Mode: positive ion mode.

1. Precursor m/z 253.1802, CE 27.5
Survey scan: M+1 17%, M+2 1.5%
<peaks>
    peak 197.118 / 999 [C11H17O3+ (loss of C4H8)]
    peak 141.055 / 444 [C7H9O3+ (loss of C8H16)]
    peak 57.071 / 269 [C4H9+ (loss of C11H16O3)]
    peak 179.107 / 133 [C11H15O2+ (loss of C4H10O)]
    peak 123.117 / 74 [C9H15+ (loss of C6H10O3)]
    peak 95.086 / 70 [C7H11+ (loss of C8H14O3)]
    peak 119.086 / 63 [C9H11+ (loss of C6H14O3)]
    peak 253.181 / 61 [precursor]
    peak 109.102 / 58 [C8H13+ (loss of C7H12O3)]
    peak 151.112 / 55 [C10H15O+ (loss of C5H10O2)]
</peaks>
Likely formula C15H24O3 ([M+H]+, ion C15H25O3+). Estimated probability 0.94. Retention 84 s.

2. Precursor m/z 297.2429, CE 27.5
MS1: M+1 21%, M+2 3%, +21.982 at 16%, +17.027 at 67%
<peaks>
    peak 279.232 / 999 [C18H31O2+ (loss of H2O)]
    peak 135.117 / 584 [C10H15+ (loss of C8H18O3)]
    peak 109.102 / 582 [C8H13+ (loss of C10H20O3)]
    peak 95.086 / 504 [C7H11+]
    peak 121.102 / 477 [C9H13+ (loss of C9H20O3)]
    peak 81.071 / 475 [C6H9+]
    peak 65.950 / 414
    peak 107.086 / 374 [C8H11+ (loss of C10H22O3)]
    peak 57.071 / 354 [C4H9+]
    peak 123.117 / 327 [C9H15+ (loss of C9H18O3)]
</peaks>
Ion formula C18H33O3+; adduct and structure open. Estimated probability 1.00. Retention 85 s.

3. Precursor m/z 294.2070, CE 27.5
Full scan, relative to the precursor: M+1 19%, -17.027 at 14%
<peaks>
    peak 221.118 / 999 [C13H17O3+ (loss of C4H11N)]
    peak 203.107 / 545
    peak 161.096 / 411 [C11H13O+ (loss of C6H15NO2)]
    peak 57.071 / 322 [C4H9+]
    peak 281.175 / 256
    peak 165.055 / 154 [C9H9O3+ (loss of C8H19N)]
    peak 175.112 / 105 [C12H15O+ (loss of C5H13NO2)]
    peak 179.107 / 49 [C11H15O2+ (loss of C6H13NO)]
    peak 263.165 / 39
    peak 164.921 / 18
</peaks>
Ion formula C17H28NO3+; adduct and structure open. Estimated probability 1.00. Retention 89 s.

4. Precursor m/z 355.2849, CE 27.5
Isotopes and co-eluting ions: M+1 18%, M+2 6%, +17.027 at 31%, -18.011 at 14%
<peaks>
    peak 95.086 / 999 [C7H11+]
    peak 81.071 / 697 [C6H9+]
    peak 109.102 / 656 [C8H13+]
    peak 57.071 / 616 [C4H9+]
    peak 83.086 / 510 [C6H11+]
    peak 355.284 / 464 [precursor]
    peak 71.086 / 446 [C5H11+]
    peak 69.071 / 445 [C5H9+]
    peak 164.921 / 417
    peak 85.102 / 377 [C6H13+]
</peaks>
Ion formula C21H39O4+; adduct and structure open. May be an in-source fragment. Estimated probability 1.00. Retention 96 s.

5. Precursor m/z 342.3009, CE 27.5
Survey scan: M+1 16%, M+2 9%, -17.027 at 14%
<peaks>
    peak 86.097 / 999 [C5H12N+]
    peak 80.949 / 941
    peak 81.071 / 557 [C6H9+]
    peak 312.265 / 544
    peak 95.086 / 542 [C7H11+]
    peak 96.963 / 531
    peak 164.921 / 493
    peak 57.071 / 476 [C4H9+]
    peak 123.117 / 462 [C9H15+]
    peak 135.044 / 462
</peaks>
Ion formula C20H40NO3+; adduct and structure open. Estimated probability 0.96. Retention 98 s.

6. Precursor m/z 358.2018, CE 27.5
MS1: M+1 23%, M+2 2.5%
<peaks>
    peak 91.055 / 999 [C7H7+]
    peak 149.024 / 506 [C8H5O3+]
    peak 209.082 / 89 [C11H13O4+ (loss of C10H15N)]
    peak 191.071 / 74 [C11H11O3+ (loss of C10H17NO)]
    peak 96.965 / 49
    peak 205.086 / 32
    peak 164.921 / 30
    peak 59.050 / 26
    peak 167.034 / 25
    peak 309.905 / 18
</peaks>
Ion formula C21H28NO4+; adduct and structure open. Estimated probability 1.00. Retention 100 s.

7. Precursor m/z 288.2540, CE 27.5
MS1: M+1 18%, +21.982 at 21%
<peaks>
    peak 106.087 / 999 [C4H12NO2+ (loss of C12H22O)]
    peak 88.076 / 577 [C4H10NO+]
    peak 227.201 / 230 [C14H27O2+ (loss of C2H7NO)]
    peak 90.977 / 118
    peak 70.066 / 70 [C4H8N+]
    peak 288.254 / 54 [precursor]
    peak 270.243 / 32 [C16H32NO2+ (loss of H2O)]
    peak 57.071 / 18 [C4H9+]
    peak 95.086 / 18 [C7H11+ (loss of C9H23NO3)]
    peak 71.086 / 15 [C5H11+]
</peaks>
Lauryl diethanolamide, C16H33NO3, [M+H]+, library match (level 2). SMILES CCCCCCCCCCCC(=O)N(CCO)CCO Chain isomers are possible. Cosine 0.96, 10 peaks. Retention 105 s.

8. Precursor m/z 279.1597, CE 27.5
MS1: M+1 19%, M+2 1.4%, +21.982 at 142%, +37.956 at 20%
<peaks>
    peak 149.024 / 999 [C8H5O3+ (loss of C8H18O)]
    peak 57.071 / 287 [C4H9+]
    peak 209.081 / 222 [C11H13O4+ (loss of C5H10)]
    peak 191.071 / 157 [C11H11O3+ (loss of C5H12O)]
    peak 80.949 / 90
    peak 167.034 / 54 [C8H7O4+ (loss of C8H16)]
    peak 95.086 / 15
    peak 81.071 / 15
    peak 164.921 / 13
    peak 87.045 / 11
</peaks>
Likely formula C16H22O4 ([M+H]+, ion C16H23O4+). Estimated probability 0.96. Retention 110 s.
Possible structures for C16H22O4 [M+H]+ (probability): 2-O-pentan-2-yl 1-O-propyl benzene-1,2-dicarboxylate, CCCOC(=O)c1ccccc1C(=O)OC(C)CCC (0.06); Dibutyl phthalate, CCCCOC(=O)c1ccccc1C(=O)OCCCC (0.04); Diisobutyl phthalate, CC(C)COC(=O)c1ccccc1C(=O)OCC(C)C (0.03); other (0.87)

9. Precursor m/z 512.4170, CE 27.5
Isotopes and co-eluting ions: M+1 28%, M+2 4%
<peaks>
    peak 89.060 / 999 [C4H9O2+]
    peak 133.086 / 705 [C6H13O3+]
    peak 71.086 / 283 [C5H11+]
    peak 57.071 / 272 [C4H9+]
    peak 85.102 / 246 [C6H13+]
    peak 149.118 / 210
    peak 177.113 / 142 [C8H17O4+]
    peak 107.071 / 93 [C4H11O3+]
    peak 99.118 / 76 [C7H15+]
    peak 73.066 / 72 [C4H9O+]
</peaks>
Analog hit: Polidocanol | CCCCCCCCCCCCOCCOCCOCCOCCOCCOCCOCCOCCOCCO | [M+NH4]+ | delta -88.0524 | -C4H8O2. Ion C26H58NO8+, neutral C26H54O8. Treat the relationship as a lead only. Retention 113 s.

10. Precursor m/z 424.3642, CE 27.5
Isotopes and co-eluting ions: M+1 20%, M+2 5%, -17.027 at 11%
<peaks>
    peak 89.060 / 999
    peak 133.086 / 660
    peak 57.071 / 324 [C4H9+]
    peak 71.086 / 294 [C5H11+]
    peak 90.977 / 246
    peak 220.935 / 226
    peak 85.102 / 219 [C6H13+]
    peak 149.118 / 211 [C7H17O3+]
    peak 239.149 / 171 [C10H23O6+ (loss of C12H27N)]
    peak 177.113 / 106
</peaks>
Laureth-5, CCCCCCCCCCCCOCCOCCOCCOCCOCCO or a close isomer (C22H46O6, [M+NH4]+). Estimated probability 0.90. Retention 115 s.
Possible structures for C22H46O6 [M+NH4]+ (probability): Laureth-5, CCCCCCCCCCCCOCCOCCOCCOCCOCCO (0.33); CCCCCC(C)CCCCCOCCOCCOCCOCCOCCO (0.07); CCCCCCCCC(C)CCOCCOCCOCCOCCOCCO (0.06); CCCCCCC(C)CCCCOCCOCCOCCOCCOCCO (0.03); other (0.51)

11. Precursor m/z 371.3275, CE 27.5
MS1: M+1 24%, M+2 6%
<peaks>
    peak 268.264 / 999 [C17H34NO+ (loss of C4H9NO2)]
    peak 96.964 / 21
    peak 81.070 / 11
    peak 71.086 / 10
    peak 89.060 / 10
</peaks>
Ion formula C21H43N2O3+; adduct and structure open. Estimated probability 0.99. Retention 116 s.

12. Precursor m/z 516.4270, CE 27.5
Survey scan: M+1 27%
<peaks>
    peak 355.285 / 999 [C21H39O4+ (loss of C8H19NO2)]
    peak 127.112 / 850 [C8H15O+]
    peak 327.253 / 762
    peak 57.071 / 715 [C4H9+]
    peak 145.123 / 272 [C8H17O2+]
    peak 155.143 / 252 [C10H19O+]
    peak 95.086 / 226 [C7H11+]
    peak 81.071 / 211 [C6H9+]
    peak 109.102 / 197 [C8H13+]
    peak 96.964 / 190
</peaks>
Likely formula C29H54O6 ([M+NH4]+, ion C29H58NO6+). Likely class: Glycerolipids. Estimated probability 0.97. Retention 119 s.

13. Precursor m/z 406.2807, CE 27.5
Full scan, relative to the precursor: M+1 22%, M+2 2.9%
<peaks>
    peak 185.081 / 999 [C9H13O4+]
    peak 129.019 / 645 [C5H5O4+]
    peak 102.092 / 205
    peak 245.139 / 157 [C12H21O5+ (loss of C8H19NO2)]
    peak 212.119 / 104
    peak 259.154 / 95 [C13H23O5+ (loss of C7H17NO2)]
    peak 157.014 / 94 [C6H5O5+]
    peak 164.921 / 78
    peak 57.071 / 72 [C4H9+]
    peak 96.963 / 70
</peaks>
Ion formula C20H40NO7+; adduct and structure open. Likely class: Carboxylic acids and derivatives. Estimated probability 0.99. Retention 123 s.

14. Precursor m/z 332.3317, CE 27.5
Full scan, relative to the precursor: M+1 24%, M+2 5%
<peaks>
    peak 332.332 / 999 [precursor]
    peak 91.055 / 234 [C7H7+]
    peak 240.269 / 226 [C16H34N+ (loss of C7H8)]
    peak 58.066 / 81 [C3H8N+]
    peak 65.951 / 17
    peak 96.964 / 13
    peak 65.953 / 11
    peak 135.117 / 6
    peak 59.050 / 6
    peak 272.209 / 6
</peaks>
Benzyl-dimethyl-tetradecylammonium, CCCCCCCCCCCCCC[N+](C)(C)Cc1ccccc1 or a close isomer (C23H42N, [M]+). Estimated probability 0.95. Retention 125 s.
Possible structures for C23H42N [M]+ (probability): Benzyl-dimethyl-tetradecylammonium, CCCCCCCCCCCCCC[N+](C)(C)Cc1ccccc1 (0.95); other (0.05)

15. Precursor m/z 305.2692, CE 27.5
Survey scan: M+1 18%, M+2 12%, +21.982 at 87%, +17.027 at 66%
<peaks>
    peak 71.086 / 999 [C5H11+]
    peak 85.102 / 912 [C6H13+]
    peak 57.071 / 693 [C4H9+]
    peak 89.060 / 507
    peak 90.977 / 256
    peak 83.086 / 201 [C6H11+]
    peak 129.018 / 186
    peak 107.967 / 181
    peak 59.050 / 145 [C3H7O+]
    peak 213.241 / 115
</peaks>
Likely formula C17H36O4 ([M+H]+, ion C17H37O4+). Likely class: Organooxygen compounds. Estimated probability 0.94. Retention 128 s.

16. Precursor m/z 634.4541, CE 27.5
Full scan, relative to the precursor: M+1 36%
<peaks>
    peak 133.086 / 999 [C6H13O3+ (*CCOCCOCCO)]
    peak 89.060 / 991 [C4H9O2+ (*CCOCCO)]
    peak 71.086 / 527 [C5H11+ (*CCCCC)]
    peak 291.232 / 438 [C19H31O2+ (*CCOCCOc1ccc(CCCCCCCCC)cc1)]
    peak 247.206 / 370 [C17H27O+ (*CCOc1ccc(CCCCCCCCC)cc1)]
    peak 85.102 / 296 [C6H13+ (*CCCCCC)]
    peak 87.045 / 242 [C4H7O2+]
    peak 57.071 / 222 [C4H9+ (*CCCC)]
    peak 149.118 / 213
    peak 121.065 / 191 [C8H9O+]
</peaks>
C33H60O10, seen as [M+NH4]+. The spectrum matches Nonoxynol-9, CCCCCCCCCc1ccc(OCCOCCOCCOCCOCCOCCOCCOCCOCCO)cc1 (MSI level 2). Retention 133 s.

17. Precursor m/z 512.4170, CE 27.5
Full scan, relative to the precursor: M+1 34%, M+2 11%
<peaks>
    peak 89.060 / 999 [C4H9O2+]
    peak 133.086 / 999 [C6H13O3+]
    peak 177.113 / 225 [C8H17O4+]
    peak 149.118 / 192 [C7H17O3+]
    peak 57.071 / 126 [C4H9+]
    peak 96.966 / 119
    peak 72.082 / 116
    peak 71.086 / 111 [C5H11+]
    peak 164.921 / 99
    peak 184.074 / 88
</peaks>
Likely formula C26H54O8 ([M+NH4]+, ion C26H58NO8+). Estimated probability 0.92. Retention 141 s.
Possible structures for C26H54O8 [M+NH4]+ (probability): Dodecylheptaglycol, CCCCCCCCCCCCOCCOCCOCCOCCOCCOCCOCCO (0.16); CCCCCCCCCCC(C)OCCOCCOCCOCCOCCOCCOCCO (in silico) (0.04); other (0.80)

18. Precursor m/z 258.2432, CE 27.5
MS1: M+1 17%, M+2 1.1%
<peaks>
    peak 230.248 / 999 [C14H32NO+ (loss of CO)]
    peak 258.243 / 560 [precursor]
    peak 240.233 / 367 [C15H30NO+ (loss of H2O)]
    peak 62.061 / 103 [C2H8NO+ (loss of C13H24O)]
    peak 72.045 / 79 [C3H6NO+ (loss of C12H26O)]
    peak 212.238 / 72 [C14H30N+ (loss of CH2O2)]
    peak 57.071 / 64 [C4H9+]
    peak 71.086 / 41 [C5H11+ (loss of C10H21NO2)]
    peak 58.066 / 37
    peak 85.102 / 22
</peaks>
Likely formula C15H31NO2 ([M+H]+, ion C15H32NO2+). Likely class: Carboxylic acids and derivatives. Estimated probability 0.93. Retention 142 s.
Possible structures for C15H31NO2 [M+H]+ (probability): CCCCCCCCCCCCN(C=O)CCO (in silico) (0.20); other (0.80)

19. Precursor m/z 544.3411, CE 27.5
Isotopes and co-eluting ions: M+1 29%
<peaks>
    peak 184.074 / 999 [C5H15NO4P+]
    peak 104.108 / 641 [C5H14NO+]
    peak 86.097 / 101 [C5H12N+]
    peak 526.331 / 37
    peak 355.286 / 33
    peak 171.081 / 30
    peak 544.341 / 30 [precursor]
    peak 60.082 / 28
    peak 125.000 / 22
    peak 96.963 / 21
</peaks>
Level 3: LPC 20:4 | C28H50NO7P | [M+H]+. Retention 142 s.

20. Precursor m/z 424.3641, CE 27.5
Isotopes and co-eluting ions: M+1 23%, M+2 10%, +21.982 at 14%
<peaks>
    peak 89.060 / 999
    peak 133.086 / 943
    peak 239.149 / 473 [C10H23O6+ (loss of C12H27N)]
    peak 220.935 / 361
    peak 90.977 / 356
    peak 71.086 / 178 [C5H11+]
    peak 177.112 / 166
    peak 149.117 / 143 [C7H17O3+]
    peak 57.071 / 105 [C4H9+]
    peak 96.965 / 105
</peaks>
Laureth-5, CCCCCCCCCCCCOCCOCCOCCOCCOCCO or a close isomer (C22H46O6, [M+NH4]+). Estimated probability 0.91. Retention 147 s.
Possible structures for C22H46O6 [M+NH4]+ (probability): Laureth-5, CCCCCCCCCCCCOCCOCCOCCOCCOCCO (0.31); CCCCCCCCCCC(C)OCCOCCOCCOCCOCCO (0.11); other (0.58)

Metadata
Species: Homo sapiens
Instrument: Thermo Q Exactive Orbitrap
Material: adipose tissue
Clinical group: healthy
Extract: acetonitrile phase (polar lipids)
This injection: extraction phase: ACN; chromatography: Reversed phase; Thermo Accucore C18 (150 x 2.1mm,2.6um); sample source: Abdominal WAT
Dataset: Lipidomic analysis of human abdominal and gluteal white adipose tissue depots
